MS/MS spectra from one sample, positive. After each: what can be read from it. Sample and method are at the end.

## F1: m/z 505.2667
116.071 29 C5H10NO2+
120.081 11 C8H10N+
132.102 12 C6H14NO2+
136.076 7 C8H10NO+
197.129 27 C10H17N2O2+
235.144 7 C13H19N2O2+
243.134 35 C11H19N2O4+
263.139 100 C14H19N2O3+
264.143 10
Assignment: Ion formula C25H37N4O7+; adduct and structure open. RT = 2.2 min

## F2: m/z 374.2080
116.071 21 C5H10NO2+
131.118 15 C6H15N2O+
132.102 19 C6H14NO2+
153.139 100 C9H17N2+
181.134 74 C10H17N2O+
197.129 20 C10H17N2O2+
209.129 85 C11H17N2O2+
215.139 63 C10H19N2O3+
216.123 31 C10H18NO4+
231.113 22 C13H15N2O2+
242.150 33 C11H20N3O3+
243.134 60 C11H19N2O4+
277.155 19 C15H21N2O3+ (C5H7NO lost)
374.208 23 C20H28N3O4+ precursor
Assignment: Ion formula probably C20H28N3O4+. This ion alone may not settle the call. RT = 2.6 min

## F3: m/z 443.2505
116.071 68 C5H10NO2+
120.066 100 C4H10NO3+
175.119 42 C6H15N4O2+
183.113 69 C9H15N2O2+
185.165 25 C10H21N2O+
211.108 59 C10H15N2O3+
215.139 72 C10H19N2O3+
233.150 99 C10H21N2O4+
295.166 25 C15H23N2O4+
296.197 43 C15H26N3O3+
330.166 42 C14H24N3O6+
425.241 33 C20H33N4O6+ (H2O lost)
425.285 22
443.251 27 C20H35N4O7+ precursor
Assignment: Likely formula C20H34N4O7 ([M+H]+, ion C20H35N4O7+). RT = 2.4 min

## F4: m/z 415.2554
116.071 12 C5H10NO2+
120.081 13 C8H10N+
155.082 12 C7H11N2O2+
158.082 10 C7H12NO3+
169.134 24 C9H17N2O+
171.113 52 C8H15N2O2+
197.129 62 C10H17N2O2+
199.108 100 C9H15N2O3+
217.155 35 C10H21N2O3+
237.160 12 C13H21N2O2+
280.166 12 C14H22N3O3+
298.177 91 C14H24N3O4+
314.208 47 C15H28N3O4+
415.256 23 C19H35N4O6+ precursor
Assignment: Likely formula C19H34N4O6 ([M+H]+, ion C19H35N4O6+). RT = 2.1 min

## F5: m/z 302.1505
114.055 18
116.071 27
130.065 13
132.081 17 C9H10N+
144.081 18 C10H10N+
144.102 89
159.092 84 C10H11N2+
170.060 27 C11H8NO+
171.077 9
172.076 7
257.129 12 C15H17N2O2+ (CH3NO lost)
285.124 100 C16H17N2O3+ (NH3 lost)
286.127 9
302.150 10 C16H20N3O3+ precursor
Assignment: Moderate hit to trp-pro, NC(Cc1c[nH]c2ccccc12)C(=O)N1CCCC1C(=O)O; C16H19N3O3 as [M+H]+. The formula is firmer than the structure. RT = 2.4 min

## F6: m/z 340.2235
153.139 82 C9H17N2+
154.142 4
181.134 74 C10H17N2O+
182.137 5
209.129 100 C11H17N2O2+
210.132 7
243.171 22 C12H23N2O3+ (C5H7NO lost)
340.223 29 C17H30N3O4+ precursor
Assignment: Likely formula C17H29N3O4 ([M+H]+, ion C17H30N3O4+). RT = 2.4 min

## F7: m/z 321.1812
112.112 17 C7H14N+
120.081 48 C8H10N+
121.084 6
136.076 5 C8H10NO+
162.092 15 C10H12NO+
165.055 6 C9H9O3+
208.097 100 C11H14NO3+
209.101 7
233.165 4 C14H21N2O+ (C3H4O3 lost)
275.176 5 C16H23N2O2+ (CH2O2 lost)
279.171 6 C15H23N2O3+ (C2H2O lost)
321.181 21 C17H25N2O4+ precursor
Assignment: Ion formula probably C17H25N2O4+. RT = 2.2 min

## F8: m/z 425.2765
116.071 9 C5H10NO2+
153.139 25 C9H17N2+
162.092 7 C10H12NO+
181.134 26 C10H17N2O+
209.129 100 C11H17N2O2+
210.132 6
211.144 4 C11H19N2O2+
305.151 8
308.197 22 C16H26N3O3+
Assignment: Likely formula C21H36N4O5 ([M+H]+, ion C21H37N4O5+). RT = 2.6 min

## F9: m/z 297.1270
104.053 100 C4H10NS+
120.081 15 C8H10N+
121.084 5
166.087 26 C9H12NO2+
167.090 6
249.124 10 C13H17N2O3+ (CH4S lost)
297.127 5 C14H21N2O3S+ precursor
Assignment: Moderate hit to H-Met-Phe-OH, CSCCC(N)C(=O)NC(Cc1ccccc1)C(=O)O; C14H20N2O3S as [M+H]+. The formula is firmer than the structure. RT = 2.3 min

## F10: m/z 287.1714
112.087 5 C5H10N3+
116.071 7 C5H10NO2+
127.087 5 C6H11N2O+
128.082 6 C5H10N3O+
132.066 10 C5H10NO3+
132.102 4 C6H14NO2+
155.082 4 C7H11N2O2+
156.077 10 C6H10N3O2+
174.088 31 C6H12N3O3+
181.134 5 C10H17N2O+
227.139 32 C11H19N2O3+ (CH4N2O lost)
228.123 6 C11H18NO4+ (CH5N3 lost)
269.162 4 C12H21N4O3+ (H2O lost)
287.172 100 C12H23N4O4+ precursor
Assignment: Likely formula C12H22N4O4 ([M+H]+, ion C12H23N4O4+). RT = 2.2 min

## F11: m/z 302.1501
120.081 8 C8H10N+
145.061 6 C5H9N2O3+
158.097 100 C11H12N+
159.100 6
168.081 7 C12H10N+
170.097 11 C12H12N+
184.076 10 C12H10NO+
185.108 12 C12H13N2+
187.123 7 C12H15N2+
196.076 7 C13H10NO+
215.118 7 C13H15N2O+ (C3H5NO2 lost)
261.124 45 C14H17N2O3+ (C2H3N lost)
285.124 16 C16H17N2O3+ (NH3 lost)
302.150 8 C16H20N3O3+ precursor
Assignment: Ion formula C16H20N3O3+; adduct and structure open. RT = 2.1 min

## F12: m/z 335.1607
112.076 77 C6H10NO+
120.081 22 C8H10N+
142.086 59 C7H12NO2+
152.071 26 C8H10NO2+
157.076 53 C10H9N2+
159.092 35 C10H11N2+
185.071 33 C11H9N2O+
238.108 42 C12H16NO4+ (C5H7NO lost)
271.129 27 C12H19N2O5+ (C5H4 lost)
305.150 100 C16H21N2O4+ (CH2O lost)
316.166 91
317.150 23 C17H21N2O4+ (H2O lost)
317.170 34
335.161 59 C17H23N2O5+ precursor
Assignment: Likely formula C17H22N2O5 ([M+H]+, ion C17H23N2O5+). RT = 2.4 min

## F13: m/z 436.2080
136.076 14 C8H10NO+
148.076 28 C9H10NO+
150.092 32 C9H12NO+
167.155 14 C10H19N2+
199.123 20 C13H15N2+
223.145 14 C12H19N2O2+
225.124 17 C11H17N2O3+
233.165 63 C14H21N2O+
261.160 100 C15H21N2O2+
262.164 10
263.139 15 C14H19N2O3+
273.145 20 C12H21N2O5+
289.155 16 C16H21N2O3+
305.113 12 C15H17N2O5+
Assignment: Likely formula C21H29N3O7 ([M+H]+, ion C21H30N3O7+). RT = 2.4 min

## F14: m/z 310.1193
116.071 1 C5H10NO2+
120.081 2 C8H10N+
136.076 2 C8H10NO+
154.066 1 C11H8N+
166.087 1 C9H12NO2+
169.076 1 C11H9N2+
181.076 15 C12H9N2+
182.080 1
264.114 1 C16H14N3O+ (CH2O2 lost)
293.114 1
310.119 100 C17H16N3O3+ precursor
Assignment: Ion formula probably C17H16N3O3+. RT = 2.4 min

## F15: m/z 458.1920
120.081 57 C8H10N+
136.076 78 C8H10NO+
148.061 8 C5H10NO4+
183.150 11 C10H19N2O+
198.076 10 C9H12NO4+
211.144 9 C11H19N2O2+
283.145 100 C17H19N2O2+
284.148 11
298.155 45 C17H20N3O2+
299.159 14
311.124 25 C14H19N2O6+
311.158 9
326.151 12 C18H20N3O3+
414.201 16
Assignment: Likely formula C23H27N3O7 ([M+H]+, ion C23H28N3O7+). RT = 2.5 min.
Structure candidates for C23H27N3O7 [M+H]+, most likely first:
- Phe-Tyr-Glu, NC(Cc1ccccc1)C(=O)NC(Cc1ccc(O)cc1)C(=O)NC(CCC(=O)O)C(=O)O, p=0.44
- Tyr-Phe-Glu, NC(Cc1ccc(O)cc1)C(=O)NC(Cc1ccccc1)C(=O)NC(CCC(=O)O)C(=O)O, p=0.05
- not listed, p=0.51

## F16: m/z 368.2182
112.076 13 C6H10NO+
116.071 13 C5H10NO2+
136.076 11 C8H10NO+
166.087 7 C9H12NO2+
188.071 5 C11H10NO2+
205.098 5 C11H13N2O2+
210.076 40 C10H12NO4+
213.124 100 C10H17N2O3+
214.127 6
225.160 13 C12H21N2O2+
253.155 5 C13H21N2O3+
253.999 7
327.113 6
Assignment: Likely formula C18H29N3O5 ([M+H]+, ion C18H30N3O5+). Class: Polypeptides. RT = 2.5 min

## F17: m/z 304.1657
112.076 14 C6H10NO+
114.092 6 C6H12NO+
118.086 9 C5H12NO2+
136.076 42 C8H10NO+
142.087 5 C7H12NO2+
144.102 9 C7H14NO2+
157.098 5 C7H13N2O2+
188.071 19 C11H10NO2+
190.123 6 C12H16NO+
205.098 25 C11H13N2O2+ (C5H9NO lost)
235.145 27 C13H19N2O2+ (C3H3NO lost)
263.139 100 C14H19N2O3+ (C2H3N lost)
264.143 8
299.092 5
Assignment: Ion formula probably C16H22N3O3+. RT = 2.2 min

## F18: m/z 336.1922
120.081 66 C8H10N+
142.123 4 C8H16NO+
143.118 9 C7H15N2O+
178.087 7 C10H12NO2+
189.124 9 C8H17N2O3+
192.102 10 C11H14NO2+
219.150 100 C13H19N2O+
220.153 6
247.144 12 C14H19N2O2+ (C3H7NO2 lost)
Assignment: Ion formula C17H26N3O4+; adduct and structure open. RT = 2.6 min

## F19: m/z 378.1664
116.071 15 C5H10NO2+
167.082 13 C8H11N2O2+
183.011 13
185.092 100 C8H13N2O3+
213.087 24 C9H13N2O4+
218.139 6 C10H20NO4+
224.037 25
263.139 23 C14H19N2O3+
265.119 6 C13H17N2O4+
295.097 6
313.108 48
314.111 11
331.118 13
378.167 6 C18H24N3O6+ precursor
Assignment: Likely formula C18H23N3O6 ([M+H]+, ion C18H24N3O6+). RT = 2.3 min

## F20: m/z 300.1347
116.071 5 C5H10NO2+
139.087 8 C7H11N2O+
155.082 14 C7H11N2O2+
157.076 9 C10H9N2+
167.082 13 C8H11N2O2+
175.087 18 C10H11N2O+
179.082 6 C9H11N2O2+
254.093 4 C14H12N3O2+ (C2H6O lost)
254.129 17 C15H16N3O+ (CH2O2 lost)
282.124 100 C16H16N3O2+ (H2O lost)
283.128 9
300.135 47 C16H18N3O3+ precursor
Assignment: Likely formula C16H17N3O3 ([M+H]+, ion C16H18N3O3+). RT = 2.3 min.
Structure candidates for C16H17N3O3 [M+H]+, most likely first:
- O=C1C2CC3(O)c4ccccc4NC3N2C(=O)C2CCCN12, p=0.45
- O=C1NC(CC23OC2Nc2ccccc23)C(=O)N2CCCC12 (in silico), p=0.03
- not listed, p=0.52

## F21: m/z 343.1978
116.071 12 C5H10NO2+
199.181 8 C11H23N2O+
200.184 2
201.123 2 C9H17N2O3+
209.129 2 C11H17N2O2+
227.176 2 C12H23N2O2+
228.171 7 C11H22N3O2+
246.074 2
254.150 13 C12H20N3O3+ (C3H7NO2 lost)
255.134 2 C12H19N2O4+ (C3H8N2O lost)
272.161 11 C12H22N3O4+ (C3H5NO lost)
297.193 2 C14H25N4O3+ (CH2O2 lost)
325.188 14 C15H25N4O4+ (H2O lost)
343.198 100 C15H27N4O5+ precursor
Assignment: Ion formula probably C15H27N4O5+. RT = 2.1 min

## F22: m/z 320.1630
104.053 13 C4H10NS+
172.116 25 C9H18NS+
189.124 14 C8H17N2O3+
217.137 100 C10H21N2OS+
218.141 6
221.092 7
245.132 4 C11H21N2O2S+ (C2H5NO2 lost)
275.139 4
Assignment: Likely formula C13H25N3O4S ([M+H]+, ion C13H26N3O4S+). RT = 2.3 min.
Structure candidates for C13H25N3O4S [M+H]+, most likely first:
- Met-Leu-Gly, CSCCC(N)C(=O)NC(CC(C)C)C(=O)NCC(=O)O, p=0.11
- Met-Ile-Gly, CCC(C)C(NC(=O)C(N)CCSC)C(=O)NCC(=O)O, p=0.08
- not listed, p=0.81

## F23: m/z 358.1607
116.071 10 C5H10NO2+
132.102 18 C6H14NO2+
180.113 20 C9H14N3O+
181.061 6 C8H9N2O3+
201.124 5 C9H17N2O3+
208.109 5 C10H14N3O2+
209.056 10 C9H9N2O4+
215.139 4 C10H19N2O3+
226.119 100 C10H16N3O3+
227.067 8 C9H11N2O5+
227.123 4
247.129 7 C10H19N2O5+
294.146 8 C14H20N3O4+ (CH2O2 + H2O lost)
312.156 8 C14H22N3O5+ (CH2O2 lost)
Assignment: Likely formula C15H23N3O7 ([M+H]+, ion C15H24N3O7+). RT = 2.2 min

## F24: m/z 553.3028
136.076 27 C8H10NO+
156.077 7 C6H10N3O2+
213.124 4 C10H17N2O3+
249.160 18 C14H21N2O2+
277.155 100 C15H21N2O3+
278.159 11
536.298 5
Assignment: Ion formula C30H41N4O6+; adduct and structure open. Class: Carboxylic acids and derivatives. RT = 2.2 min

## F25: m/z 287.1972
128.107 100 C7H14NO+
129.110 5
174.113 16 C8H16NO3+
241.191 5 C13H25N2O2+ (CH2O2 lost)
287.197 11 C14H27N2O4+ precursor
Assignment: Likely formula C14H26N2O4 ([M+H]+, ion C14H27N2O4+). Class: Carboxylic acids and derivatives. RT = 2.6 min

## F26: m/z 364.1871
110.097 67 C7H12N+
116.071 16 C5H10NO2+
120.081 27 C8H10N+
127.123 25 C7H15N2+
152.057 10
155.118 36 C8H15N2O+
171.113 11 C8H15N2O2+
173.129 46 C8H17N2O2+
221.129 19 C12H17N2O2+
275.139 25 C15H19N2O3+ (C3H7NO2 lost)
277.155 10 C15H21N2O3+ (C3H5NO2 lost)
303.171 100 C17H23N2O3+ (CH3NO2 lost)
320.197 67 C17H26N3O3+ (CO2 lost)
364.187 24 C18H26N3O5+ precursor
Assignment: Ion formula probably C18H26N3O5+. RT = 2.1 min

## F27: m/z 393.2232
114.092 28 C6H12NO+
116.071 6 C5H10NO2+
120.081 4 C8H10N+
128.107 76 C7H14NO+
160.097 4 C7H14NO3+
215.139 14 C10H19N2O3+
227.176 14 C12H23N2O2+
231.171 25 C11H23N2O3+
255.171 4 C13H23N2O3+
263.139 5 C14H19N2O3+
273.181 100 C13H25N2O4+
274.185 9
309.181 24 C16H25N2O4+ (CH8O4 lost)
Assignment: Ion formula probably C17H33N2O8+. RT = 2.6 min

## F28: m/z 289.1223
104.053 8 C4H10NS+
112.112 5 C7H14N+
116.071 100 C5H10NO2+
144.066 11 C6H10NO3+
146.064 13 C6H12NOS+
174.059 5 C7H12NO2S+
176.074 7 C7H14NO2S+
Assignment: Likely formula C12H20N2O4S ([M+H]+, ion C12H21N2O4S+). RT = 2.3 min.
Structure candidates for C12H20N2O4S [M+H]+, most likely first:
- CSCCC(NC(C)=O)C(=O)N1CCCC1C(=O)O (in silico), p=0.19
- not listed, p=0.81

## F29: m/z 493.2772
112.076 3 C6H10NO+
155.118 4 C8H15N2O+
199.119 6 C8H15N4O2+
231.113 4 C13H15N2O2+
251.176 6 C14H23N2O2+
259.108 6 C14H15N2O3+
299.150 3
330.145 4 C17H20N3O4+
358.141 3
380.193 12 C17H26N5O5+
390.203 4 C20H28N3O5+
458.240 8 C23H32N5O5+ (H2O + NH3 lost)
475.267 5 C23H35N6O5+ (H2O lost)
493.278 100 C23H37N6O6+ precursor
Assignment: Likely formula C23H36N6O6 ([M+H]+, ion C23H37N6O6+). RT = 2.3 min

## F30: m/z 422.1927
116.071 10 C5H10NO2+
136.076 32 C8H10NO+
156.102 12 C8H14NO2+
165.055 9 C9H9O3+
182.081 21 C9H12NO3+
185.129 18 C9H17N2O2+
197.129 9 C10H17N2O2+
211.145 16 C11H19N2O2+
213.124 100 C10H17N2O3+
219.113 8 C12H15N2O2+
241.119 17 C11H17N2O4+
265.119 24 C13H17N2O4+
309.108 10 C14H17N2O6+
376.187 20 C19H26N3O5+ (CH2O2 lost)
Assignment: Likely formula C20H27N3O7 ([M+H]+, ion C20H28N3O7+). RT = 2.4 min

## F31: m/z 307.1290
120.081 6 C8H10N+
130.065 7 C9H8N+
166.087 25 C9H12NO2+
172.112 6 C12H14N+
176.071 62 C10H10NO2+
184.112 18 C13H14N+
217.098 15 C12H13N2O2+ (C3H6O3 lost)
228.102 5 C14H14NO2+ (CH5NO3 lost)
245.129 100 C14H17N2O2+ (CH2O3 lost)
246.132 9
263.139 7 C14H19N2O3+ (CO2 lost)
Assignment: Likely formula C15H18N2O5 ([M+H]+, ion C15H19N2O5+). RT = 2.6 min.
Structure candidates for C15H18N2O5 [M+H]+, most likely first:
- O=C(O)C(Cc1ccccc1)NC(=O)C1CCCN1C(=O)O, p=0.27
- Carbobenzoxyglycyl-proline, O=C(NCC(=O)N1CCCC1C(=O)O)OCc1ccccc1, p=0.06
- not listed, p=0.67

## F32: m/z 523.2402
102.055 10 C4H8NO2+
120.081 10 C8H10N+
128.107 9 C7H14NO+
166.087 19 C9H12NO2+
217.082 31 C8H13N2O5+
227.176 19 C12H23N2O2+
229.119 39 C10H17N2O4+
245.077 100 C9H13N2O6+
255.171 9 C13H23N2O3+
277.119 20 C14H17N2O4+
330.166 32 C14H24N3O6+
358.161 31 C15H24N3O7+
392.146 13 C18H22N3O7+
410.156 18 C18H24N3O8+
Assignment: Likely formula C24H34N4O9 ([M+H]+, ion C24H35N4O9+). RT = 2.4 min

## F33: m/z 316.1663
116.071 11 C5H10NO2+
151.087 9 C8H11N2O+
156.139 26 C9H18NO+
157.076 17 C10H9N2+
158.118 10 C8H16NO2+
172.112 37 C12H14N+
182.097 13 C13H12N+
185.071 8 C11H9N2O+
199.123 8 C13H15N2+
255.149 24 C16H19N2O+ (CH3NO2 lost)
298.071 12
299.139 100 C17H19N2O3+ (NH3 lost)
300.143 13
316.166 58 C17H22N3O3+ precursor
Assignment: Ion formula C17H22N3O3+; adduct and structure open. RT = 2.4 min

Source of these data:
Sample origin: Chitinophaga sp. OK723
Acquired on: Q Exactive
Material: culture supernatant
Strain: Chitinophaga sp. OK723
Extract: methanol-water (1:1)
Medium: R2A
Method: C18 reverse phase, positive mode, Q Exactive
Data set: Populus trees 153 microbial isolates
Tags: Populus tree, Plant-microbiome
